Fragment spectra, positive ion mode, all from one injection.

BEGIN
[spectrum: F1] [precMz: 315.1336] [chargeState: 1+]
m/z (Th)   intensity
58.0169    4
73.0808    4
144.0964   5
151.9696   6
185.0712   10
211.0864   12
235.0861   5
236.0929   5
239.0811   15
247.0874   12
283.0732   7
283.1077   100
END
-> Ion C17H19N2O4+, likely [M+H]+ of C17H18N2O4; structure open. (p = 0.97). Eluted at 2.1 min.
Peak formulas, by exact mass: 185.0712: C11H9N2O+ (C6H10O3 lost); 211.0864: C13H11N2O+ (C4H8O3 lost); 235.0861: C15H11N2O+ (C2H8O3 lost); 236.0929: C12H14NO4+ (C5H5N lost); 239.0811: C14H11N2O2+ (C3H8O2 lost); 247.0874: C16H11N2O+ (CH8O3 lost); 283.1077: C16H15N2O3+ (CH4O lost)
Structure candidates for C17H18N2O4 [M+H]+, most likely first: COC(CC(=O)c1nccc2c1[nH]c1ccccc12)C(O)CO (in silico) 0.18; something else 0.82

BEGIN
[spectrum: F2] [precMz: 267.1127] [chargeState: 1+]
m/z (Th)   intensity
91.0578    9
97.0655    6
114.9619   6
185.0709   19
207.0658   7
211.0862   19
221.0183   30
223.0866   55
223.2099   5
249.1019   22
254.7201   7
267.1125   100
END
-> Composition C16H15N2O2+; not identified further. (p = 1.00). Eluted at 2.1 min.
Peak formulas, by exact mass: 97.0655: C6H9O+ (C10H6N2O lost); 185.0709: C11H9N2O+ (C5H6O lost); 211.0862: C13H11N2O+ (C3H4O lost); 223.0866: C14H11N2O+ (C2H4O lost); 249.1019: C16H13N2O+ (H2O lost); 267.1125: C16H15N2O2+ precursor

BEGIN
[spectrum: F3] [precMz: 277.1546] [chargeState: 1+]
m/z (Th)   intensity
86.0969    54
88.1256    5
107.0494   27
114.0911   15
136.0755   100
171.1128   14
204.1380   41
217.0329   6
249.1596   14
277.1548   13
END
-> Cyclo(Tyr-Leu), C15H20N2O3, [M+H]+, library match (level 2). SMILES CC(C)CC1NC(=O)C(Cc2ccc(O)cc2)NC1=O Isomers are not excluded. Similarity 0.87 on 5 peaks. Eluted at 2.1 min.
Peak formulas, by exact mass: 86.0969: C5H12N+ (C10H9NO3 lost); 107.0494: C7H7O+ (C8H14N2O2 lost); 136.0755: C8H10NO+ (C7H11NO2 lost); 171.1128: C8H15N2O2+ (C7H6O lost); 204.1380: C13H18NO+ (C2H3NO2 lost); 277.1548: C15H21N2O3+ precursor

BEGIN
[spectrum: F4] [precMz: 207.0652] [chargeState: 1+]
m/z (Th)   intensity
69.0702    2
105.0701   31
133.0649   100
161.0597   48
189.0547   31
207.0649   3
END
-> Composition C11H11O4+; not identified further. (p = 1.00). Eluted at 2.2 min.
Peak formulas, by exact mass: 105.0701: C8H9+ (C3H2O4 lost); 133.0649: C9H9O+ (C2H2O3 lost); 161.0597: C10H9O2+ (CH2O2 lost); 189.0547: C11H9O3+ (H2O lost); 207.0649: C11H11O4+ precursor

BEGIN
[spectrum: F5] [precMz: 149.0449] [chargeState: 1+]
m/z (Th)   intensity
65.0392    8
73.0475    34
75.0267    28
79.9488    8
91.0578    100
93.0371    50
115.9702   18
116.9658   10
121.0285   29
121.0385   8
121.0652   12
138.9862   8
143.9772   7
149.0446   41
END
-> Unassigned. Eluted at 2.2 min.

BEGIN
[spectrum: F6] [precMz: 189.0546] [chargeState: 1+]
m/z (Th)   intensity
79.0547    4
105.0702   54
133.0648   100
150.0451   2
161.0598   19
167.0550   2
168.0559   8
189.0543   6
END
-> Composition C11H9O3+; not identified further. (p = 1.00). Eluted at 2.2 min.
Peak formulas, by exact mass: 105.0702: C8H9+ (C3O3 lost); 133.0648: C9H9O+ (C2O2 lost); 161.0598: C10H9O2+ (CO lost); 189.0543: C11H9O3+ precursor

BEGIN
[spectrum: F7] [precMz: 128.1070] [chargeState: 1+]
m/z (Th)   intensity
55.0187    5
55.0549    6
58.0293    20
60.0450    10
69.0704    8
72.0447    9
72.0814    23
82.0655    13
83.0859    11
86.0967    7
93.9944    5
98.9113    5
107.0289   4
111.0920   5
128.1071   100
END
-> Composition C7H14NO+; not identified further. (p = 0.97). Eluted at 2.2 min.
Peak formulas, by exact mass: 55.0187: C3H3O+ (C4H11N lost); 55.0549: C4H7+ (C3H7NO lost); 58.0293: C2H4NO+ (C5H10 lost); 60.0450: C2H6NO+ (C5H8 lost); 69.0704: C5H9+ (C2H5NO lost); 72.0447: C3H6NO+ (C4H8 lost); 72.0814: C4H10N+ (C3H4O lost); 82.0655: C5H8N+ (C2H6O lost); 83.0859: C6H11+ (CH3NO lost); 86.0967: C5H12N+ (C2H2O lost); 128.1071: C7H14NO+ precursor

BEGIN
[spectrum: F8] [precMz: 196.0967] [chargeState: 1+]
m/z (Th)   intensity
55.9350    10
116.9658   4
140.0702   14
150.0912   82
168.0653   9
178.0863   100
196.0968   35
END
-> Composition C10H14NO3+; not identified further. (p = 1.00). Eluted at 2.3 min.
Peak formulas, by exact mass: 140.0702: C7H10NO2+ (C3H4O lost); 150.0912: C9H12NO+ (CH2O2 lost); 168.0653: C8H10NO3+ (C2H4 lost); 178.0863: C10H12NO2+ (H2O lost); 196.0968: C10H14NO3+ precursor

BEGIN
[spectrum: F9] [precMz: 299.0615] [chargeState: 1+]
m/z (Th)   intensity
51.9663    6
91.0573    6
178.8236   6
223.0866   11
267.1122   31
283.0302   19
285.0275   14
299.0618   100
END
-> No confident match or formula. Eluted at 2.3 min.

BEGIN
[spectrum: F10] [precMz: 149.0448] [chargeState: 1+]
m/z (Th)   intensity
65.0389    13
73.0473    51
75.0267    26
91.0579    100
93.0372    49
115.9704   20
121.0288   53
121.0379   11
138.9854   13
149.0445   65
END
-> No confident match or formula. Eluted at 2.3 min.

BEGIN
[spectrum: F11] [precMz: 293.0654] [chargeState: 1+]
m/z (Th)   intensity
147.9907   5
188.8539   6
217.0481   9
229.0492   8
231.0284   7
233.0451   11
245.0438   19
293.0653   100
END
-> Ion C14H13O7+, likely [M+H]+ of C14H12O7; structure open. (p = 0.90). Eluted at 2.5 min.
Peak formulas, by exact mass: 229.0492: C13H9O4+ (CH2O2 + H2O lost); 231.0284: C12H7O5+ (C2H6O2 lost); 233.0451: C12H9O5+ (C2H4O2 lost); 245.0438: C13H9O5+ (CH4O2 lost); 293.0653: C14H13O7+ precursor

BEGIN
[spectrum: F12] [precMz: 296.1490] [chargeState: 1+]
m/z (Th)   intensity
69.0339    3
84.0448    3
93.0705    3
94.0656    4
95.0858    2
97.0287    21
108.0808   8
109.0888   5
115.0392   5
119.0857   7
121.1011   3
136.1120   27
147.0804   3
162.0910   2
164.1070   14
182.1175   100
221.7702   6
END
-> Composition C15H22NO5+; not identified further. (p = 0.99). Eluted at 2.5 min.
Peak formulas, by exact mass: 97.0287: C5H5O2+ (C10H17NO3 lost); 108.0808: C7H10N+ (C8H12O5 lost); 115.0392: C5H7O3+ (C10H15NO2 lost); 119.0857: C9H11+ (C6H11NO5 lost); 136.1120: C9H14N+ (C6H8O5 lost); 164.1070: C10H14NO+ (C5H8O4 lost); 182.1175: C10H16NO2+ (C5H6O3 lost)

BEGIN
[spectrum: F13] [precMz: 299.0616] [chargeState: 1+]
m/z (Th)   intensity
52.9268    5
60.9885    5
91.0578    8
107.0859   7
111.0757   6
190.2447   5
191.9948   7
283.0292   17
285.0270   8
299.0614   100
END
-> Unknown. Eluted at 2.5 min.

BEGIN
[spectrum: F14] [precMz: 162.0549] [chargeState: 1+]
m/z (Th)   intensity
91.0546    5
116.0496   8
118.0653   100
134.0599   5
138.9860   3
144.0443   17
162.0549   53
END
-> [M+H]+ of Indole-3-carboxylic acid (C9H7NO2); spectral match. O=C(O)c1c[nH]c2ccccc12 No standard was run, so an isomer is possible. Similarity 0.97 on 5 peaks. Eluted at 2.5 min.
Peak formulas, by exact mass: 91.0546: C7H7+ (C2HNO2 lost); 116.0496: C8H6N+ (CH2O2 lost); 118.0653: C8H8N+ (CO2 lost); 134.0599: C8H8NO+ (CO lost); 144.0443: C9H6NO+ (H2O lost); 162.0549: C9H8NO2+ precursor

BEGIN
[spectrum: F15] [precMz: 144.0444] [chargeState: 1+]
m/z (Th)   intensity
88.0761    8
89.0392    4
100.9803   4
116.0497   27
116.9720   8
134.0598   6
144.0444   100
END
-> Composition C9H6NO+; not identified further. (p = 0.96). Eluted at 2.5 min.
Peak formulas, by exact mass: 89.0392: C7H5+ (C2HNO lost); 116.0497: C8H6N+ (CO lost); 144.0444: C9H6NO+ precursor
Structure candidates for C9H7NO2 [M+H-H2O]+, most likely first: Indole-2-carboxylic acid, O=C(O)c1cc2ccccc2[nH]1 0.16; Indole-3-carboxylic acid, O=C(O)c1c[nH]c2ccccc12 0.08; something else 0.76

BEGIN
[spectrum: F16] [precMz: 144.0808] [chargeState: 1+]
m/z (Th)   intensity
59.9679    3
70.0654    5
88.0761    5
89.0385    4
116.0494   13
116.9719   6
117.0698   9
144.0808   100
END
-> Composition C10H10N+; not identified further. (p = 1.00). Eluted at 2.5 min.
Peak formulas, by exact mass: 89.0385: C7H5+ (C3H5N lost); 116.0494: C8H6N+ (C2H4 lost); 117.0698: C9H9+ (HCN lost); 144.0808: C10H10N+ precursor

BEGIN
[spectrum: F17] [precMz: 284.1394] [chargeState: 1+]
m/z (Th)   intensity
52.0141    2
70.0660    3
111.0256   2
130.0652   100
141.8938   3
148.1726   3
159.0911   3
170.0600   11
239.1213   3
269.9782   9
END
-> [M+H]+ of C16H17N3O2: cyclo(L-Trp-L-Pro), O=C1NC(Cc2c[nH]c3ccccc23)C(=O)N2CCCC12, or an isomer much like it. Class: Carboxylic acids and derivatives. (p = 0.95). Eluted at 2.6 min.
Peak formulas, by exact mass: 130.0652: C9H8N+ (C7H10N2O2 lost); 170.0600: C11H8NO+ (C5H10N2O lost)
Structure candidates for C16H17N3O2 [M+H]+, most likely first: cyclo(L-Trp-L-Pro), O=C1NC(Cc2c[nH]c3ccccc23)C(=O)N2CCCC12 0.95; something else 0.05

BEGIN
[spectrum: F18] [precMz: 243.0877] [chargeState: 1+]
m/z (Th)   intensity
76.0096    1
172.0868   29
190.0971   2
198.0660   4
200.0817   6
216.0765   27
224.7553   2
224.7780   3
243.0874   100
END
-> Putatively lumichrome (C12H10N4O2, [M+H]+): Cc1cc2nc3nc(O)nc(O)c3nc2cc1C. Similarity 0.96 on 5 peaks. Eluted at 2.7 min.
Peak formulas, by exact mass: 172.0868: C10H10N3+ (C2HNO2 lost); 198.0660: C11H8N3O+ (CH3NO lost); 200.0817: C11H10N3O+ (HNCO lost); 216.0765: C11H10N3O2+ (HCN lost); 243.0874: C12H11N4O2+ precursor

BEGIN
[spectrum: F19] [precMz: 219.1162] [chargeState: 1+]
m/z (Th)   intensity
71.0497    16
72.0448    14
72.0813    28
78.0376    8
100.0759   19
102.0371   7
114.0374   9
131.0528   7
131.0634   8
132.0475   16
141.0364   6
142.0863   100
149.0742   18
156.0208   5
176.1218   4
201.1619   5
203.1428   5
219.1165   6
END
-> Ion C9H19N2O2S+, likely [M+H]+ of C9H18N2O2S; structure open. (p = 0.98). Eluted at 2.8 min.
Peak formulas, by exact mass: 71.0497: C4H7O+ (C5H12N2OS lost); 72.0448: C3H6NO+ (C6H13NOS lost); 72.0813: C4H10N+ (C5H9NO2S lost); 78.0376: C2H8NS+ (C7H11NO2 lost); 100.0759: C5H10NO+ (C4H9NOS lost); 102.0371: C4H8NS+ (C5H11NO2 lost); 114.0374: C5H8NS+ (C4H11NO2 lost); 131.0528: C6H11OS+ (C3H8N2O lost); 131.0634: C5H11N2S+ (C4H8O2 lost); 132.0475: C5H10NOS+ (C4H9NO lost); 141.0364: C7H9OS+ (C2H10N2O lost); 142.0863: C7H12NO2+ (C2H7NS lost); 149.0742: C5H13N2OS+ (C4H6O lost); 219.1165: C9H19N2O2S+ precursor
Structure candidates for C9H18N2O2S [M+H]+, most likely first: CC(C)C(=O)NCCC(=O)NCCS (in silico) 0.16; N-[3-oxo-3-(2-sulfanylethylamino)propyl]butanamide, CCCC(=O)NCCC(=O)NCCS 0.08; something else 0.76

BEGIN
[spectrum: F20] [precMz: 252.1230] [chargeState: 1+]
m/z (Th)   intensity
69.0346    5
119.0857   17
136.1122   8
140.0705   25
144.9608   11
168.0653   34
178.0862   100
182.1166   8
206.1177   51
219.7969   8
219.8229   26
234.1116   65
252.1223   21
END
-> Composition C13H18NO4+; not identified further. (p = 1.00). Eluted at 2.8 min.
Peak formulas, by exact mass: 119.0857: C9H11+ (C4H7NO4 lost); 136.1122: C9H14N+ (C4H4O4 lost); 140.0705: C7H10NO2+ (C6H8O2 lost); 168.0653: C8H10NO3+ (C5H8O lost); 178.0862: C10H12NO2+ (C3H6O2 lost); 206.1177: C12H16NO2+ (CH2O2 lost); 252.1223: C13H18NO4+ precursor

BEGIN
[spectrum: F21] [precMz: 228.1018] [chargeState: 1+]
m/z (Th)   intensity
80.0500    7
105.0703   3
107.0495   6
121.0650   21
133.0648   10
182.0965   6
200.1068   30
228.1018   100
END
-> Composition C14H14NO2+; not identified further. (p = 0.99). Eluted at 2.8 min.
Peak formulas, by exact mass: 80.0500: C5H6N+ (C9H8O2 lost); 105.0703: C8H9+ (C6H5NO2 lost); 107.0495: C7H7O+ (C7H7NO lost); 121.0650: C8H9O+ (C6H5NO lost); 133.0648: C9H9O+ (C5H5NO lost); 182.0965: C13H12N+ (CH2O2 lost); 200.1068: C13H14NO+ (CO lost); 228.1018: C14H14NO2+ precursor

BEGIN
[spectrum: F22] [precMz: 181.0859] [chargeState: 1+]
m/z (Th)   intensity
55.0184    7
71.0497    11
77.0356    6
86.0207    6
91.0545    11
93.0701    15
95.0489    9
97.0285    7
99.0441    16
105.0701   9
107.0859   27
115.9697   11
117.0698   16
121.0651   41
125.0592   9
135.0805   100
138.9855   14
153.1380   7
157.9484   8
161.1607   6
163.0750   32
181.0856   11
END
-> Composition C10H13O3+; not identified further. (p = 1.00). Eluted at 2.9 min.
Peak formulas, by exact mass: 55.0184: C3H3O+ (C7H10O2 lost); 71.0497: C4H7O+ (C6H6O2 lost); 91.0545: C7H7+ (C3H6O3 lost); 93.0701: C7H9+ (C3H4O3 lost); 95.0489: C6H7O+ (C4H6O2 lost); 97.0285: C5H5O2+ (C5H8O lost); 99.0441: C5H7O2+ (C5H6O lost); 105.0701: C8H9+ (C2H4O3 lost); 107.0859: C8H11+ (C2H2O3 lost); 117.0698: C9H9+ (CH2O2 + H2O lost); 121.0651: C8H9O+ (C2H4O2 lost); 125.0592: C7H9O2+ (C3H4O lost); 135.0805: C9H11O+ (CH2O2 lost); 163.0750: C10H11O2+ (H2O lost); 181.0856: C10H13O3+ precursor

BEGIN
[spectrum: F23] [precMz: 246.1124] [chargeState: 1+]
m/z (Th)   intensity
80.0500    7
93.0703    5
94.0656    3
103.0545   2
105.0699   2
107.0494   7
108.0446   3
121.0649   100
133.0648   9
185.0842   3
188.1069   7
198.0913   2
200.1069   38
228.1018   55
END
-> Composition C14H16NO3+; not identified further. (p = 1.00). Eluted at 2.9 min.
Peak formulas, by exact mass: 80.0500: C5H6N+ (C9H10O3 lost); 93.0703: C7H9+ (C7H7NO3 lost); 107.0494: C7H7O+ (C7H9NO2 lost); 121.0649: C8H9O+ (C6H7NO2 lost); 133.0648: C9H9O+ (C5H7NO2 lost); 188.1069: C12H14NO+ (C2H2O2 lost); 200.1069: C13H14NO+ (CH2O2 lost); 228.1018: C14H14NO2+ (H2O lost)

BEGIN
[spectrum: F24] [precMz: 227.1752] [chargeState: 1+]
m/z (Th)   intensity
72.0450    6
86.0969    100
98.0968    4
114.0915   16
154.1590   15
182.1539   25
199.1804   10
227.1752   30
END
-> Composition C12H23N2O2+; not identified further. (p = 1.00). Eluted at 3.0 min.
Peak formulas, by exact mass: 72.0450: C3H6NO+ (C9H17NO lost); 86.0969: C5H12N+ (C7H11NO2 lost); 114.0915: C6H12NO+ (C6H11NO lost); 154.1590: C10H20N+ (C2H3NO2 lost); 182.1539: C11H20NO+ (CH3NO lost); 199.1804: C11H23N2O+ (CO lost); 227.1752: C12H23N2O2+ precursor

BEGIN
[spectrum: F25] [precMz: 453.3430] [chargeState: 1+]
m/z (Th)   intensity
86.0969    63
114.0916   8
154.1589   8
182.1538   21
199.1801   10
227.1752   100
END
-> Composition C24H45N4O4+; not identified further. (p = 0.99). Eluted at 3.0 min.
Peak formulas, by exact mass: 86.0969: C5H12N+; 114.0916: C6H12NO+; 154.1589: C10H20N+; 182.1538: C11H20NO+; 199.1801: C11H23N2O+; 227.1752: C12H23N2O2+

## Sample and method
Listed for the study as a whole: Botrytis cinerea, Bacillus subtilis
Mass spectrometer: Q Exactive HF
Sample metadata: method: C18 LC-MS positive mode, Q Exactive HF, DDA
Title: Botrytis-Bacillus - Interaction
